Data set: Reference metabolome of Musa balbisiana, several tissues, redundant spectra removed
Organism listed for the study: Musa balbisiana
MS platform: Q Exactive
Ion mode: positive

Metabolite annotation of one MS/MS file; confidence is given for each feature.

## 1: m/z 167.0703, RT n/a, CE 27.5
above 25% of base peak: 167.070 [precursor] | 5-25%: 124.052 [C7H8O2+•] 123.044 [C7H7O2+ (loss of C2H4O)] 78.047 [C6H6+•] | below 5%: 162.043 152.047 [C8H8O3+•] 151.039 [C8H7O3+ (loss of CH4)] 149.096 149.023 144.032 139.075 139.027 137.060 [C8H9O2+ (loss of CH2O)] 134.036 122.037 121.101 121.017 111.045 109.065 109.029 [C6H5O2+ (loss of C3H6O)] 107.086 107.050 [C7H7O+ (loss of C2H4O2)] 106.042 [C7H6O+•] 105.034 [C7H5O+ (loss of C2H6O2)] 96.057 95.050 [C6H7O+ (loss of C3H4O2)] 94.042 93.070 [C7H9+ (loss of C2H2O3)] 91.055 [C7H7+ (loss of C2H4O3)] 84.960 83.050 81.071 [C6H9+ (loss of C3H2O3)] 81.034 79.055 [C6H7+ (loss of C3H4O3)] 55.019 53.039
ID: Ion formula C9H11O3+; adduct and structure open.
Chance of each structure for C9H12O4 [M+H-H2O]+: COc1cc(CO)cc(OC)c1O 0.29 | none of these 0.71

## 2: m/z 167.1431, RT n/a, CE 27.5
above 25% of base peak: 167.143 [precursor] 150.102 149.096 125.096 [C8H13O+ (loss of C3H6)] 121.101 [C9H13+ (loss of C2H6O)] 111.081 [C7H11O+ (loss of C4H8)] 109.102 [C8H13+ (loss of C3H6O)] 109.076 109.065 [C7H9O+ (loss of C4H10)] 107.086 [C8H11+ (loss of C3H8O)] 93.070 [C7H9+ (loss of C4H10O)] 83.086 [C6H11+ (loss of C5H8O)] 83.050 [C5H7O+ (loss of C6H12)] 81.071 [C6H9+ (loss of C5H10O)] 79.055 [C6H7+ (loss of C5H12O)] 69.034 [C4H5O+ (loss of C7H14)] 55.055 [C4H7+] | 5-25%: 144.032 139.027 123.117 [C9H15+ (loss of C2H4O)] 123.081 [C8H11O+ (loss of C3H8)] 122.071 121.065 121.017 111.092 110.085 107.050 105.070 [C8H9+ (loss of C3H10O)] 97.065 [C6H9O+ (loss of C5H10)] 95.086 [C7H11+ (loss of C4H8O)] 91.055 [C7H7+ (loss of C4H12O)] 85.066 [C5H9O+ (loss of C6H10)] 83.061 69.071 [C5H9+ (loss of C6H10O)] 67.055 [C5H7+] 59.050 [C3H7O+]
ID: Ion C11H19O+, likely [M+H]+ of C11H18O; structure open.

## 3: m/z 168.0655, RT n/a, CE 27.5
above 25% of base peak: 154.050 [C7H8NO3+ (loss of CH2)] | 5-25%: 168.065 [precursor] 151.075 150.055 [C8H8NO2+ (loss of H2O)] 141.055 [C7H9O3+ (loss of HCN)] 126.055 [C6H8NO2+ (loss of C2H2O)] 109.076 109.029 [C6H5O2+ (loss of C2H5NO)] 92.050 [C6H6N+ (loss of C2H4O3)] 70.066 [C4H8N+ (loss of C4H2O3)] | below 5%: 155.054 151.087 151.039 140.071 127.039 126.032 123.044 122.061 111.092 111.045 111.008 108.045 98.061 97.077 95.061 94.066 91.055 83.061 82.066 81.034 80.050 69.071 69.034 68.050 67.055 56.966
ID: Ion C8H10NO3+, likely [M+H]+ of C8H9NO3; structure open.

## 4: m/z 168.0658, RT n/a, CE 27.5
above 25% of base peak: 168.065 [precursor] 154.050 [C7H8NO3+ (loss of CH2)] 151.075 150.055 [C8H8NO2+ (loss of H2O)] 141.055 [C7H9O3+ (loss of HCN)] 126.055 [C6H8NO2+ (loss of C2H2O)] 122.060 [C7H8NO+ (loss of CH2O2)] 121.016 109.076 109.029 [C6H5O2+ (loss of C2H5NO)] 56.966 | 5-25%: 151.086 151.039 [C8H7O3+ (loss of NH3)] 145.036 140.070 [C7H10NO2+ (loss of CO)] 133.028 [C8H5O2+ (loss of H2O + NH3)] 127.039 [C6H7O3+ (loss of C2H3N)] 126.031 [C6H6O3+•] 123.044 [C7H7O2+ (loss of CH3NO)] 112.010 111.093 111.045 [C6H7O2+ (loss of C2H3NO)] 108.045 [C6H6NO+ (loss of C2H4O2)] 97.077 95.061 95.050 [C6H7O+ (loss of C2H3NO2)] 94.066 [C6H8N+ (loss of C2H2O3)] 91.055 [C7H7+ (loss of CH3NO3)] 83.061 81.071 [C6H9+ (loss of C2HNO3)] 81.034 [C5H5O+ (loss of C3H5NO2)] 79.055 [C6H7+ (loss of C2H3NO3)] 70.066 [C4H8N+ (loss of C4H2O3)] 69.034 [C4H5O+ (loss of C4H5NO2)] 68.050 [C4H6N+] 58.066
ID: Ion C8H10NO3+, likely [M+H]+ of C8H9NO3; structure open.

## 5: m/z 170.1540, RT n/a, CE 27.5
above 25% of base peak: 170.154 [precursor] 153.127 [C10H17O+ (loss of NH3)] 135.117 [C10H15+ (loss of H2O + NH3)] 114.092 [C6H12NO+ (loss of C4H8)] 100.076 [C5H10NO+ (loss of C5H10)] 97.065 [C6H9O+ (loss of C4H11N)] 69.071 [C5H9+] | 5-25%: 128.144 [C8H18N+ (loss of C2H2O)] 111.117 [C8H15+ (loss of C2H5NO)] 111.081 [C7H11O+ (loss of C3H9N)] 109.102 [C8H13+ (loss of C2H7NO)] 107.086 [C8H11+ (loss of C2H9NO)] 95.086 [C7H11+ (loss of C3H9NO)] 93.070 [C7H9+ (loss of C3H11NO)] 86.061 [C4H8NO+ (loss of C6H12)] 83.086 [C6H11+ (loss of C4H9NO)] 83.050 [C5H7O+ (loss of C5H13N)] 81.071 [C6H9+ (loss of C4H11NO)] 79.055 [C6H7+ (loss of C4H13NO)] 72.082 [C4H10N+ (loss of C6H10O)] 72.045 [C3H6NO+ (loss of C7H14)] 71.086 [C5H11+ (loss of C5H9NO)] 67.055 [C5H7+] 57.071 [C4H9+] 55.055 [C4H7+] | below 5%: 152.070 146.961 128.107 [C7H14NO+ (loss of C3H6)] 124.076 97.102 89.072 71.050 [C4H7O+ (loss of C6H13N)] 70.066 58.066 57.034 55.019
ID: Ion formula C10H20NO+; adduct and structure open.

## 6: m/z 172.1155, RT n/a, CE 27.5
above 25% of base peak: 59.991 [CH2NS+] 57.071 [C4H9+] | 5-25%: 116.053 [C5H10NS+ (loss of C4H8)] | below 5%: 172.114 158.109 155.070 151.039 137.029 131.086 129.055 128.023 127.038 126.091 126.055 119.018 116.986 112.076 111.044 110.013 109.102 101.060 101.007 98.976 98.061 85.029 84.081 83.050 73.029 67.055 61.029 56.966 55.055
ID: Ion C9H18NS+, likely [M+H]+ of C9H17NS; structure open.
Chance of each structure for C9H17NS [M+H]+: 1-isothiocyanato-2,4,4-trimethylpentane, CC(CN=C=S)CC(C)(C)C 0.12 | 1-isothiocyanatooctane, CCCCCCCCN=C=S 0.11 | CC(C)CCCCCN=C=S (in silico) 0.09 | 1-isothiocyanato-2-methylheptane, CCCCCC(C)CN=C=S 0.03 | none of these 0.65

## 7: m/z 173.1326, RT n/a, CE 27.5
above 25% of base peak: 173.133 [precursor] 131.086 [C10H11+ (loss of C3H6)] | 5-25%: 158.109 155.070 145.101 [C11H13+ (loss of C2H4)] 129.070 [C10H9+ (loss of C3H8)] 129.055 117.070 [C9H9+ (loss of C4H8)] 111.045 105.070 [C8H9+ (loss of C5H8)] 101.060 91.055 [C7H7+ (loss of C6H10)] 83.050 55.055 [C4H7+] | below 5%: 171.117 158.073 144.093 143.085 [C11H11+ (loss of C2H6)] 132.089 130.078 119.086 [C9H11+ (loss of C4H6)] 116.062 115.055 114.055 107.086 103.033 98.985 95.086 93.071 81.071 79.055 70.989 67.055 59.050 57.071 57.034
ID: Ion formula C13H17+; adduct and structure open.

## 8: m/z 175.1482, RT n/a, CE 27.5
above 25% of base peak: 175.148 [precursor] 133.101 [C10H13+ (loss of C3H6)] 119.086 [C9H11+ (loss of C4H8)] 105.070 [C8H9+ (loss of C5H10)] | 5-25%: 147.117 [C11H15+ (loss of C2H4)] 145.101 [C11H13+ (loss of C2H6)] 131.086 [C10H11+ (loss of C3H8)] 107.086 [C8H11+ (loss of C5H8)] 98.984 95.086 [C7H11+ (loss of C6H8)] 93.070 [C7H9+ (loss of C6H10)] 91.055 [C7H7+ (loss of C6H12)] 81.071 [C6H9+ (loss of C7H10)] 69.071 [C5H9+] 55.055 [C4H7+] | below 5%: 173.133 160.125 146.109 134.105 121.102 120.089 117.070 [C9H9+ (loss of C4H10)] 109.101 103.055 83.086 [C6H11+ (loss of C7H8)] 79.055 70.992 70.066 67.055 57.071
ID: Ion formula C13H19+; adduct and structure open.
Chance of each structure for C13H20O [M+H-H2O]+: 2,5,5-trimethyl-1,3,6,7-tetrahydronaphthalen-2-ol, CC1(O)CC=C2C(=CCCC2(C)C)C1 0.12 | CC1=CC2=CC(O)CC(C)(C)C2CC1 (in silico) 0.03 | none of these 0.85

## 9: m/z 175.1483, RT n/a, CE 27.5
above 25% of base peak: 175.148 [precursor] 133.101 [C10H13+ (loss of C3H6)] 119.086 [C9H11+ (loss of C4H8)] 105.070 [C8H9+ (loss of C5H10)] | 5-25%: 147.117 [C11H15+ (loss of C2H4)] 107.086 [C8H11+ (loss of C5H8)] 98.985 95.086 [C7H11+ (loss of C6H8)] 93.071 [C7H9+ (loss of C6H10)] 91.055 [C7H7+ (loss of C6H12)] 81.071 [C6H9+ (loss of C7H10)] 69.071 [C5H9+] 55.055 [C4H7+] | below 5%: 173.133 160.125 160.089 160.052 157.101 147.081 146.108 145.102 [C11H13+ (loss of C2H6)] 142.078 134.105 131.086 [C10H11+ (loss of C3H8)] 130.065 129.070 121.101 120.089 117.070 115.054 85.029 83.086 [C6H11+ (loss of C7H8)] 79.055 [C6H7+ (loss of C7H12)] 69.034 67.055 [C5H7+] 56.966
ID: Ion formula C13H19+; adduct and structure open.
Chance of each structure for C13H20O [M+H-H2O]+: 2,5,5-trimethyl-1,3,6,7-tetrahydronaphthalen-2-ol, CC1(O)CC=C2C(=CCCC2(C)C)C1 0.12 | CC1=CC2=CC(O)CC(C)(C)C2CC1 (in silico) 0.03 | none of these 0.85

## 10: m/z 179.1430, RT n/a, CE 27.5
above 25% of base peak: 179.143 [precursor] 151.148 [C11H19+ (loss of CO)] 123.081 [C8H11O+ (loss of C4H8)] 121.101 [C9H13+ (loss of C3H6O)] 109.102 [C8H13+ (loss of C4H6O)] 107.086 [C8H11+ (loss of C4H8O)] 95.086 [C7H11+ (loss of C5H8O)] 83.050 [C5H7O+ (loss of C7H12)] 67.055 [C5H7+] | 5-25%: 161.133 [C12H17+ (loss of H2O)] 161.096 147.045 147.034 137.133 [C10H17+ (loss of C2H2O)] 137.096 [C9H13O+ (loss of C3H6)] 137.082 136.112 135.117 [C10H15+ (loss of C2H4O)] 133.101 [C10H13+ (loss of C2H6O)] 123.117 [C9H15+ (loss of C3H4O)] 119.086 [C9H11+ (loss of C3H8O)] 119.049 109.065 [C7H9O+ (loss of C5H10)] 105.070 [C8H9+ (loss of C4H10O)] 95.050 [C6H7O+ (loss of C6H12)] 93.070 [C7H9+ (loss of C5H10O)] 91.055 [C7H7+ (loss of C5H12O)] 83.086 [C6H11+ (loss of C6H8O)] 81.071 [C6H9+ (loss of C6H10O)] 79.055 [C6H7+] 71.086 [C5H11+] 69.071 [C5H9+] 69.034 [C4H5O+] 57.071 [C4H9+] 57.034 [C3H5O+] 55.055 [C4H7+]
ID: Ion formula C12H19O+; adduct and structure open.

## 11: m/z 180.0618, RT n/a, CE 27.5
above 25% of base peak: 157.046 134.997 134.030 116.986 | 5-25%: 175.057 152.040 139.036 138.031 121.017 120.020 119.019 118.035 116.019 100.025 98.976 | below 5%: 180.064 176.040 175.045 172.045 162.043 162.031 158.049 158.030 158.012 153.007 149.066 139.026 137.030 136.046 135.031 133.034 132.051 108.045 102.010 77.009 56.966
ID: Unknown.

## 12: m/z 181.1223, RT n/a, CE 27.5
above 25% of base peak: 181.122 [precursor] 163.112 [C11H15O+ (loss of H2O)] 134.997 125.060 [C7H9O2+ (loss of C4H8)] 116.986 98.976 97.065 [C6H9O+ (loss of C5H8O)] 83.050 [C5H7O+ (loss of C6H10O)] 57.071 [C4H9+] | 5-25%: 158.013 153.007 145.101 [C11H13+ (loss of 2 H2O)] 140.002 121.101 [C9H13+ (loss of C2H4O2)] 107.086 [C8H11+ (loss of C3H6O2)] 105.070 [C8H9+ (loss of C3H8O2)] 95.050 [C6H7O+ (loss of C5H10O)] 93.070 [C7H9+ (loss of C4H8O2)] 81.034 [C5H5O+] 79.055 [C6H7+] 56.966 | below 5%: 176.023 164.116 163.039 135.117 [C10H15+ (loss of CH2O2)] 121.065 119.085 117.070 107.049 91.055 81.071 [C6H9+] 69.071 [C5H9+] 69.034 67.055 59.050 55.055
ID: Ion C11H17O2+, likely [M+H]+ of C11H16O2; structure open.

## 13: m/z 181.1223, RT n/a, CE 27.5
above 25% of base peak: 181.122 [precursor] 163.112 [C11H15O+ (loss of H2O)] 134.997 125.060 [C7H9O2+ (loss of C4H8)] 116.986 98.976 97.065 [C6H9O+ (loss of C5H8O)] 83.050 [C5H7O+ (loss of C6H10O)] 57.071 [C4H9+] | 5-25%: 158.013 145.101 [C11H13+ (loss of 2 H2O)] 140.002 135.117 [C10H15+ (loss of CH2O2)] 121.101 [C9H13+ (loss of C2H4O2)] 107.086 [C8H11+ (loss of C3H6O2)] 95.050 [C6H7O+ (loss of C5H10O)] 93.070 [C7H9+ (loss of C4H8O2)] 81.034 [C5H5O+] 79.055 [C6H7+] 69.071 [C5H9+] | below 5%: 163.039 153.007 130.078 121.065 119.086 [C9H11+ (loss of C2H6O2)] 117.070 107.050 105.070 91.055 81.071 [C6H9+] 59.050 56.966 55.055 55.019
ID: Ion formula C11H17O2+; adduct and structure open.

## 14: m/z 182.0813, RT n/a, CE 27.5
above 25% of base peak: 165.055 [C9H9O3+ (loss of NH3)] 136.076 [C8H10NO+ (loss of CH2O2)] 123.044 [C7H7O2+ (loss of C2H5NO)] 119.049 [C8H7O+ (loss of CH5NO2)] 91.055 [C7H7+ (loss of C2H5NO3)] | 5-25%: 182.081 [precursor] 164.070 147.044 [C9H7O2+ (loss of H2O + NH3)] 95.050 [C6H7O+ (loss of C3H5NO2)] | below 5%: 173.030 170.060 161.056 161.030 153.055 137.060 133.035 132.044 131.019 125.060 122.060 119.019 118.066 [C8H8N+ (loss of CH2O2 + H2O)] 109.065 [C7H9O+ (loss of C2H3NO2)] 108.081 107.049 [C7H7O+ (loss of C2H5NO2)] 97.029 94.066 85.029 81.034 79.055 73.029 69.895 69.034 67.055 57.034 55.019
ID: C9H11NO3, seen as [M+H]+. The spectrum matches Tyrosine, NC(Cc1ccc(O)cc1)C(=O)O (MSI level 2). Class: Organic acids and derivatives > Carboxylic acids and derivatives.

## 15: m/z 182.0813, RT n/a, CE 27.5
above 25% of base peak: 136.076 [C8H10NO+ (loss of CH2O2)] 119.049 [C8H7O+ (loss of CH5NO2)] 91.055 [C7H7+ (loss of C2H5NO3)] | 5-25%: 182.081 [precursor] 165.055 [C9H9O3+ (loss of NH3)] 147.044 [C9H7O2+ (loss of H2O + NH3)] 123.044 [C7H7O2+ (loss of C2H5NO)] 113.059 95.050 [C6H7O+ (loss of C3H5NO2)] | below 5%: 164.071 150.055 137.080 137.060 [C8H9O2+ (loss of CH3NO)] 136.000 135.068 134.997 132.045 127.056 118.065 [C8H8N+ (loss of CH2O2 + H2O)] 117.990 116.986 109.065 [C7H9O+ (loss of C2H3NO2)] 108.081 107.049 [C7H7O+ (loss of C2H5NO2)] 103.055 [C8H7+ (loss of CH5NO3)] 99.979 98.976 81.071 74.024 69.927 56.966
ID: Neutral formula C9H11NO3 ([M+H]+); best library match Tyrosine, SMILES NC(Cc1ccc(O)cc1)C(=O)O. The isomer 3-Hydroxyphenylalanine (NC(Cc1cccc(O)c1)C(=O)O) fits about as well. Class: Organic acids and derivatives / Carboxylic acids and derivatives.

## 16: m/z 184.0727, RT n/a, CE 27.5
above 25% of base peak: 184.073 [precursor] 125.000 [C2H6O4P+ (loss of C3H9N)] 86.097 [C5H12N+ (loss of H3PO4)] | 5-25%: 155.981 137.971 119.961 101.950 98.985 [H4O4P+ (loss of C5H11N)] 71.074 60.082 [C3H10N+ protonated trimethylamine] | below 5%: 178.997 166.026 160.987 143.035 143.010 138.989 138.092 120.979 119.019 104.108 [C5H14NO+ choline] 102.969 87.100 71.953 60.958 56.966
ID: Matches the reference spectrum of Phosphocholine. Formula C5H15NO4P, ion [M]+, structure C[N+](C)(C)CCOP(=O)(O)O.

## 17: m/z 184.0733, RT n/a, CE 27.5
above 25% of base peak: 184.073 [precursor] 125.000 [C2H6O4P+ (loss of C3H9N)] 86.097 [C5H12N+ (loss of H3PO4)] | 5-25%: 101.950 98.985 [H4O4P+ (loss of C5H11N)] 71.074 60.082 [C3H10N+ protonated trimethylamine] | below 5%: 178.997 160.987 155.982 143.011 138.989 137.971 129.070 120.979 119.961 104.107 [C5H14NO+ choline] 102.969 87.100 60.958 56.050
ID: Phosphocholine, C5H15NO4P, [M]+, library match (level 2). SMILES C[N+](C)(C)CCOP(=O)(O)O. (Organonitrogen compounds)

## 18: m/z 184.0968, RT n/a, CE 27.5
above 25% of base peak: 184.097 [precursor] 166.086 [C9H12NO2+ (loss of H2O)] 138.091 [C8H12NO+ (loss of CH2O2)] 120.081 [C8H10N+ (loss of CH2O2 + H2O)] 110.097 [C7H12N+ (loss of C2H2O3)] 96.081 [C6H10N+ (loss of C3H4O3)] 95.074 | 5-25%: 160.987 155.982 148.076 [C9H10NO+ (loss of 2 H2O)] 138.989 137.971 136.076 [C8H10NO+ (loss of CH4O2)] 119.961 108.081 [C7H10N+ (loss of C2H4O3)] 101.950 94.066 [C6H8N+ (loss of C3H6O3)] 93.071 [C7H9+ (loss of C2H5NO3)] 91.055 [C7H7+ (loss of C2H7NO3)] 82.066 [C5H8N+] 79.055 [C6H7+] | below 5%: 178.998 167.090 157.000 123.068 121.065 110.060 [C6H8NO+ (loss of C3H6O2)] 109.089 103.055 102.969 97.065 [C6H9O+ (loss of C3H5NO2)] 95.086 95.050 [C6H7O+ (loss of C3H7NO2)] 67.055 [C5H7+] 60.958 56.966
ID: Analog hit: Terrein | CCCC1CC(=O)C(=O)C1=O | [M+H]+ | delta +29.0265 | +CH3N. 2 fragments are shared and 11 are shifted. That gives C9H13NO3 ([M+H]+). The scaffold is a hypothesis.
